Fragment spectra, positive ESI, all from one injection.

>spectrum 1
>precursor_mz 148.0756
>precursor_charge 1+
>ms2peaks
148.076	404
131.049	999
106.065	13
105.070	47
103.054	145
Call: The ion is C9H10NO+. Class: Cinnamic acids and derivatives. Estimated probability 1.00. Eluted at 140 s.
Annotated peaks: 103.054: C8H7+ (CH3NO lost); 105.070: C8H9+ (HNCO lost); 131.049: C9H7O+ (NH3 lost); 148.076: C9H10NO+ precursor

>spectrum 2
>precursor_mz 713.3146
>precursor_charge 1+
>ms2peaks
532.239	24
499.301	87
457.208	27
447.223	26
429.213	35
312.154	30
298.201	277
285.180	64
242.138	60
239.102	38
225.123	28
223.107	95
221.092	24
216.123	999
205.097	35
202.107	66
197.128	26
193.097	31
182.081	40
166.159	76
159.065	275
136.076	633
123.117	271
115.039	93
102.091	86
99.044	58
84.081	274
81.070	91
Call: The ion is C34H45N6O11+. Class: Polypeptides. Estimated probability 0.91. Eluted at 146 s.
Annotated peaks: 81.070: C6H9+; 84.081: C5H10N+; 99.044: C5H7O2+; 102.091: C5H12NO+; 115.039: C5H7O3+; 123.117: C9H15+; 136.076: C8H10NO+; 159.065: C7H11O4+; 166.159: C11H20N+; 202.107: C9H16NO4+; 216.123: C10H18NO4+; 223.107: C11H15N2O3+; 242.138: C12H20NO4+; 285.180: C14H25N2O4+; 298.201: C16H28NO4+

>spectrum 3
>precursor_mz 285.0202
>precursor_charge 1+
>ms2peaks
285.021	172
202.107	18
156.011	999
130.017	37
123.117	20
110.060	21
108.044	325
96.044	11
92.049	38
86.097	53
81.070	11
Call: Level 2: Sulfachloropyridazine | C10H9ClN4O2S | [M+H]+ | c1cc(N)ccc1S(=O)(=O)Nc1ccc(Cl)nn1. Belongs to Benzenoids > Benzene and substituted derivatives. Eluted at 146 s.
Annotated peaks: 92.049: C6H6N+ (C4H4ClN3O2S lost); 108.044: C6H6NO+ (C4H4ClN3OS lost); 110.060: C6H8NO+ (C4H2ClN3OS lost); 130.017: C4H5ClN3+ (C6H5NO2S lost); 156.011: C6H6NO2S+ (C4H4ClN3 lost); 285.021: C10H10ClN4O2S+ precursor

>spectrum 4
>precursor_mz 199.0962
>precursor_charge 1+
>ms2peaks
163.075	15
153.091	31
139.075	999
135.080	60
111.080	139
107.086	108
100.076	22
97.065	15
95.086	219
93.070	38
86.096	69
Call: The ion is C10H15O4+. Estimated probability 1.00. Eluted at 153 s.
Annotated peaks: 95.086: C7H11+ (C3H4O4 lost); 107.086: C8H11+ (C2H4O4 lost); 111.080: C7H11O+ (C3H4O3 lost); 135.080: C9H11O+ (CH2O2 + H2O lost); 139.075: C8H11O2+ (C2H4O2 lost)

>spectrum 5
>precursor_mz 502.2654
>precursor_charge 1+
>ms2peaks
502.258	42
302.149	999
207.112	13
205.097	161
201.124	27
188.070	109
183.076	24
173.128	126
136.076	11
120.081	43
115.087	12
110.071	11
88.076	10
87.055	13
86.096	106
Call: Likely formula C25H35N5O6 ([M+H]+, ion C25H36N5O6+). Estimated probability 1.00. Eluted at 154 s.
Annotated peaks: 86.096: C5H12N+; 120.081: C8H10N+; 173.128: C8H17N2O2+; 188.070: C11H10NO2+; 205.097: C11H13N2O2+; 302.149: C16H20N3O3+
Chance of each structure for C25H35N5O6 [M+H]+: CCC(C)C(NC(=O)C(N)CO)C(=O)N1CCCC1C(=O)NC(Cc1c[nH]c2ccccc12)C(=O)O (in silico) 0.13; CC(C)CC(NC(=O)C(N)CO)C(=O)N1CCCC1C(=O)NC(Cc1c[nH]c2ccccc12)C(=O)O (in silico) 0.08; something else 0.79

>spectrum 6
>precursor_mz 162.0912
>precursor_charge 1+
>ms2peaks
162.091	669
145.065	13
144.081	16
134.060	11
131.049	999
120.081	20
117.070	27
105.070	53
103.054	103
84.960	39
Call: The ion is C10H12NO+. Estimated probability 1.00. Eluted at 154 s.
Annotated peaks: 103.054: C8H7+ (C2H5NO lost); 105.070: C8H9+ (C2H3NO lost); 131.049: C9H7O+ (CH5N lost); 162.091: C10H12NO+ precursor

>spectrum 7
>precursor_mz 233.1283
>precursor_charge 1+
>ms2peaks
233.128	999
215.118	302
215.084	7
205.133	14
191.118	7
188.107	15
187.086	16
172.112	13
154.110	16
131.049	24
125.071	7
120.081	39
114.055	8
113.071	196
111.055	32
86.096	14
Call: Likely formula C13H16N2O2 ([M+H]+, ion C13H17N2O2+). Estimated probability 0.71. Eluted at 155 s.
Annotated peaks: 86.096: C5H12N+ (C8H5NO2 lost); 111.055: C5H7N2O+ (C8H10O lost); 113.071: C5H9N2O+ (C8H8O lost); 120.081: C8H10N+ (C5H7NO2 lost); 131.049: C9H7O+ (C4H10N2O lost); 172.112: C12H14N+ (CH3NO2 lost); 187.086: C11H11N2O+ (C2H6O lost); 188.107: C12H14NO+ (CH3NO lost); 205.133: C12H17N2O+ (CO lost); 215.118: C13H15N2O+ (H2O lost); 233.128: C13H17N2O2+ precursor

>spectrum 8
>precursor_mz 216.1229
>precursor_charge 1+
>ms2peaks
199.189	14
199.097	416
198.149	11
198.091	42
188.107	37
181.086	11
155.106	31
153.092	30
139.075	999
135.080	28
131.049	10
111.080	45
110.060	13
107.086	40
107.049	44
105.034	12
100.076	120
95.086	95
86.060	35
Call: The ion is C10H18NO4+. Estimated probability 1.00. Eluted at 155 s.
Annotated peaks: 95.086: C7H11+ (C3H7NO4 lost); 107.049: C7H7O+ (C3H11NO3 lost); 107.086: C8H11+ (C2H7NO4 lost); 111.080: C7H11O+ (C3H7NO3 lost); 139.075: C8H11O2+ (C2H7NO2 lost); 199.097: C10H15O4+ (NH3 lost)

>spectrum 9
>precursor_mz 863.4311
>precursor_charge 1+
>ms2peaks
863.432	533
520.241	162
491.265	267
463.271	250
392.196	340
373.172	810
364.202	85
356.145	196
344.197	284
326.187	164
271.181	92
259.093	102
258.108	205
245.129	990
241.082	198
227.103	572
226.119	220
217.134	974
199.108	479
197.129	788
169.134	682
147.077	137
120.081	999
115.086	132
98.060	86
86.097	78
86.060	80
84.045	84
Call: Likely formula C43H58N8O11 ([M+H]+, ion C43H59N8O11+). Class: Peptidomimetics. Estimated probability 0.97. Eluted at 155 s.
Annotated peaks: 84.045: C4H6NO+; 86.060: C4H8NO+; 86.097: C5H12N+; 98.060: C5H8NO+; 115.086: C5H11N2O+; 120.081: C8H10N+; 147.077: C5H11N2O3+; 169.134: C9H17N2O+; 197.129: C10H17N2O2+; 199.108: C9H15N2O3+; 217.134: C13H17N2O+; 226.119: C10H16N3O3+; 245.129: C14H17N2O2+; 258.108: C10H16N3O5+; 271.181: C17H23N2O+; 326.187: C19H24N3O2+; 344.197: C19H26N3O3+; 364.202: C22H26N3O2+; 863.432: C43H59N8O11+ precursor

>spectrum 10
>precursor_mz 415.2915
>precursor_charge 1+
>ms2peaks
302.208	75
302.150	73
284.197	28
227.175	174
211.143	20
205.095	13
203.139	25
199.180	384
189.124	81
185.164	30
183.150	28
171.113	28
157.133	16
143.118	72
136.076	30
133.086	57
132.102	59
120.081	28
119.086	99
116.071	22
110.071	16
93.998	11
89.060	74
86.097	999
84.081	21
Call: Likely formula C20H38N4O5 ([M+H]+, ion C20H39N4O5+). Class: Polypeptides. Estimated probability 0.97. Eluted at 157 s.
Annotated peaks: 86.097: C5H12N+; 119.086: C9H11+; 132.102: C6H14NO2+; 143.118: C7H15N2O+; 189.124: C8H17N2O3+; 199.180: C11H23N2O+; 227.175: C12H23N2O2+ (C8H16N2O3 lost); 302.208: C14H28N3O4+ (C6H11NO lost)

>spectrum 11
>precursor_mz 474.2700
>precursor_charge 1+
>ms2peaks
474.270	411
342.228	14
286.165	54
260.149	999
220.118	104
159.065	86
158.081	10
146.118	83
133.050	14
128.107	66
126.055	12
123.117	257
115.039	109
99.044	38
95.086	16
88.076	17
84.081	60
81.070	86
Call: Likely formula C23H39NO9 ([M+H]+, ion C23H40NO9+). Class: Carboxylic acids and derivatives. Estimated probability 0.94. Eluted at 159 s.
Annotated peaks: 81.070: C6H9+; 84.081: C5H10N+; 115.039: C5H7O3+; 123.117: C9H15+; 128.107: C7H14NO+; 146.118: C7H16NO2+; 159.065: C7H11O4+; 220.118: C9H18NO5+; 260.149: C12H22NO5+; 286.165: C14H24NO5+ (C9H16O4 lost); 474.270: C23H40NO9+ precursor
Chance of each structure for C23H39NO9 [M+H]+: COC(=O)CCC(=O)OCCOCCN1C(C)(C)CC(OC(=O)CCC(=O)OC)CC1(C)C (in silico) 0.22; something else 0.78

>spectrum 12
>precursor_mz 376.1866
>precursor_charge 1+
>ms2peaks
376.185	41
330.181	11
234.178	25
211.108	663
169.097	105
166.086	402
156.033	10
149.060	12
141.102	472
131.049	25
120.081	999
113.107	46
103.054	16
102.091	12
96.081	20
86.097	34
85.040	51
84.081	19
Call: Likely formula C19H25N3O5 ([M+H]+, ion C19H26N3O5+). Class: Carboxylic acids and derivatives. Estimated probability 0.98. Eluted at 159 s.
Annotated peaks: 85.040: C3H5N2O+; 113.107: C6H13N2+; 120.081: C8H10N+; 141.102: C7H13N2O+; 166.086: C9H12NO2+; 169.097: C8H13N2O2+; 211.108: C10H15N2O3+ (C9H11NO2 lost); 376.185: C19H26N3O5+ precursor
Chance of each structure for C19H25N3O5 [M+H]+: CC(C)CC1NC(=O)C(CC(=O)NC(Cc2ccccc2)C(=O)O)NC1=O (in silico) 0.22; something else 0.78

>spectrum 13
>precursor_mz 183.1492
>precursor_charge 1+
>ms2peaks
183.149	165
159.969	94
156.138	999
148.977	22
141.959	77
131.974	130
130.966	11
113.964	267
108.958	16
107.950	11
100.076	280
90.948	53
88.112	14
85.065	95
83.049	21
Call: Likely formula C10H18N2O ([M+H]+, ion C10H19N2O+). Estimated probability 0.94. Eluted at 162 s.
Annotated peaks: 85.065: C5H9O+ (C5H10N2 lost); 100.076: C5H10NO+ (C5H9N lost); 156.138: C9H18NO+ (HCN lost); 183.149: C10H19N2O+ precursor

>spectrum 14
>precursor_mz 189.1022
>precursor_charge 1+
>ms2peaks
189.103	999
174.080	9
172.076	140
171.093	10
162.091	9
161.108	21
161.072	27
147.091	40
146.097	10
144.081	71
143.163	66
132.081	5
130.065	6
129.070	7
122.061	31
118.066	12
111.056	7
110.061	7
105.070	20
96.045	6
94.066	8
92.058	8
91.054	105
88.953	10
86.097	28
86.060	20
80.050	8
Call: The ion is C11H13N2O+. Estimated probability 0.99. Eluted at 162 s.
Annotated peaks: 80.050: C5H6N+ (C6H7NO lost); 86.060: C4H8NO+ (C7H5N lost); 91.054: C7H7+ (C4H6N2O lost); 94.066: C6H8N+ (C5H5NO lost); 96.045: C5H6NO+ (C6H7N lost); 105.070: C8H9+ (C3H4N2O lost); 110.061: C6H8NO+ (C5H5N lost); 111.056: C5H7N2O+ (C6H6 lost); 118.066: C8H8N+ (C3H5NO lost); 122.061: C7H8NO+ (C4H5N lost); 129.070: C10H9+ (CH4N2O lost); 130.065: C9H8N+ (C2H5NO lost); 144.081: C10H10N+ (CH3NO lost); 146.097: C10H12N+ (HNCO lost); 147.091: C9H11N2+ (C2H2O lost); 161.072: C9H9N2O+ (C2H4 lost); 161.108: C10H13N2+ (CO lost); 162.091: C10H12NO+ (HCN lost); 172.076: C11H10NO+ (NH3 lost); 189.103: C11H13N2O+ precursor

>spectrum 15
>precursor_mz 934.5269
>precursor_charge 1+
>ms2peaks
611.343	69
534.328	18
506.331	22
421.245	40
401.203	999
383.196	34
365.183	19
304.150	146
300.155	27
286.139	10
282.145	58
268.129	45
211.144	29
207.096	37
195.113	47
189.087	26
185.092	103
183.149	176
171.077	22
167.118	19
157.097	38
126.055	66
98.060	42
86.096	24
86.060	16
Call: No confident match or formula. Eluted at 166 s.

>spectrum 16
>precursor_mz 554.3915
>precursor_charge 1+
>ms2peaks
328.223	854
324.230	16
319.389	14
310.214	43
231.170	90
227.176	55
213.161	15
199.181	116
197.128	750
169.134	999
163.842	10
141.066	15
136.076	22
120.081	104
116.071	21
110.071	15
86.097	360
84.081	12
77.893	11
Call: Likely formula C28H51N5O6 ([M+H]+, ion C28H52N5O6+). Class: Polypeptides. Estimated probability 0.99. Eluted at 167 s.
Annotated peaks: 86.097: C5H12N+; 120.081: C8H10N+; 169.134: C9H17N2O+; 197.128: C10H17N2O2+; 199.181: C11H23N2O+; 227.176: C12H23N2O2+; 231.170: C11H23N2O3+; 328.223: C16H30N3O4+

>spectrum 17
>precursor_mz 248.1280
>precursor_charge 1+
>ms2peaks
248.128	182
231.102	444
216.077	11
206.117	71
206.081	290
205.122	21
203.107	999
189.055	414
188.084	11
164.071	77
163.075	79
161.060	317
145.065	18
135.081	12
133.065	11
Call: The ion is C14H18NO3+. Estimated probability 1.00. Eluted at 170 s.
Annotated peaks: 161.060: C10H9O2+ (C4H9NO lost); 163.075: C10H11O2+ (C4H7NO lost); 164.071: C9H10NO2+ (C5H8O lost); 189.055: C11H9O3+ (C3H9N lost); 203.107: C13H15O2+ (CH3NO lost); 206.081: C11H12NO3+ (C3H6 lost); 206.117: C12H16NO2+ (C2H2O lost); 231.102: C14H15O3+ (NH3 lost); 248.128: C14H18NO3+ precursor

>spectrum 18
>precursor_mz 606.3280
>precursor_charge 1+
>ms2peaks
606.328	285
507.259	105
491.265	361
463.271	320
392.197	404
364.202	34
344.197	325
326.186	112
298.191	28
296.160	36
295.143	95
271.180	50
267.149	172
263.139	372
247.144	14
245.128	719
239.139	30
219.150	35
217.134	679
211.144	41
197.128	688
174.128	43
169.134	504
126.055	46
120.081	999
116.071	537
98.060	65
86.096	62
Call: Likely formula C33H43N5O6 ([M+H]+, ion C33H44N5O6+). Class: Polypeptides. Estimated probability 1.00. Eluted at 172 s.
Annotated peaks: 86.096: C5H12N+; 98.060: C5H8NO+; 116.071: C5H10NO2+; 120.081: C8H10N+; 126.055: C6H8NO2+; 169.134: C9H17N2O+; 174.128: C12H16N+; 197.128: C10H17N2O2+; 211.144: C11H19N2O2+; 217.134: C13H17N2O+; 245.128: C14H17N2O2+; 263.139: C14H19N2O3+; 267.149: C17H19N2O+; 271.180: C17H23N2O+; 295.143: C18H19N2O2+; 326.186: C19H24N3O2+; 344.197: C19H26N3O3+; 392.197: C23H26N3O3+; 463.271: C27H35N4O3+ (C6H9NO3 lost); 491.265: C28H35N4O4+ (C5H9NO2 lost); 507.259: C28H35N4O5+ (C5H9NO lost); 606.328: C33H44N5O6+ precursor
Chance of each structure for C33H43N5O6 [M+H]+: CC(C)C(N)C(=O)N1CCCC1C(=O)NC(Cc1ccccc1)C(=O)NC(Cc1ccccc1)C(=O)N1CCCC1C(=O)O (in silico) 0.22; something else 0.78

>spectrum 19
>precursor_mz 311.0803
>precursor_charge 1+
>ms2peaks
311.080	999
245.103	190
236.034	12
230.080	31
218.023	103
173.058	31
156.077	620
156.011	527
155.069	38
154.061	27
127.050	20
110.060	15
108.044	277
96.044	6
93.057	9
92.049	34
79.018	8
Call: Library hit: Sulfadimethoxine; C12H14N4O4S; [M+H]+; COc1cc(NS(=O)(=O)c2ccc(N)cc2)nc(OC)n1. Class: Benzenoids > Benzene and substituted derivatives. Eluted at 173 s.
Annotated peaks: 92.049: C6H6N+; 108.044: C6H6NO+; 110.060: C6H8NO+; 127.050: C5H7N2O2+ (C7H8N2O2S lost); 154.061: C6H8N3O2+ (C6H7NO2S lost); 156.011: C6H6NO2S+ (C6H9N3O2 lost); 156.077: C6H10N3O2+ (C6H5NO2S lost); 218.023: C6H8N3O4S+ (C6H7N lost); 245.103: C12H13N4O2+ (H2O2S lost); 311.080: C12H15N4O4S+ precursor

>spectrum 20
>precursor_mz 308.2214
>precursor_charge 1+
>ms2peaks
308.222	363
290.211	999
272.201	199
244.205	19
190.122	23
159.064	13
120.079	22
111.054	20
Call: Likely formula C18H29NO3 ([M+H]+, ion C18H30NO3+). Estimated probability 0.99. Eluted at 176 s.
Annotated peaks: 272.201: C18H26NO+ (2 H2O lost); 290.211: C18H28NO2+ (H2O lost); 308.222: C18H30NO3+ precursor

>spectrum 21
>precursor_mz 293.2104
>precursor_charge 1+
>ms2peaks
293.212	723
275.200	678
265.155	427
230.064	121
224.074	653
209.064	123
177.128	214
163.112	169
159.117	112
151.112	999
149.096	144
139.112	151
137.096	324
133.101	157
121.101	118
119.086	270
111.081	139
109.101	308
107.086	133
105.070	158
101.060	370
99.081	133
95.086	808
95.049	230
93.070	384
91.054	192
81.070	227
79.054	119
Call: The ion is C18H29O3+. Estimated probability 1.00. Eluted at 178 s.
Annotated peaks: 79.054: C6H7+; 81.070: C6H9+; 91.054: C7H7+; 93.070: C7H9+; 95.049: C6H7O+ (C12H22O2 lost); 95.086: C7H11+ (C11H18O3 lost); 99.081: C6H11O+ (C12H18O2 lost); 101.060: C5H9O2+ (C13H20O lost); 105.070: C8H9+ (C10H20O3 lost); 107.086: C8H11+ (C10H18O3 lost); 109.101: C8H13+ (C10H16O3 lost); 111.081: C7H11O+ (C11H18O2 lost); 119.086: C9H11+ (C9H18O3 lost); 121.101: C9H13+ (C9H16O3 lost); 133.101: C10H13+ (C8H16O3 lost); 137.096: C9H13O+ (C9H16O2 lost); 139.112: C9H15O+ (C9H14O2 lost); 149.096: C10H13O+ (C8H16O2 lost); 151.112: C10H15O+ (C8H14O2 lost); 159.117: C12H15+ (C6H14O3 lost); 163.112: C11H15O+ (C7H14O2 lost); 177.128: C12H17O+ (C6H12O2 lost); 275.200: C18H27O2+ (H2O lost); 293.212: C18H29O3+ precursor

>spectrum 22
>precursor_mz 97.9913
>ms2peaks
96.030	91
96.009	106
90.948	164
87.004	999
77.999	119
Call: Unknown. Eluted at 178 s.

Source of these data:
Source: Homo sapiens
Acquired on: Q Exactive
Clinical group: no disease reported
Method: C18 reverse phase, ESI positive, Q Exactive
Material: tooth powder
Extract: methanol-water (1:1)
Data set: phase2 1000 teeth
Tags: Teeth, Stains
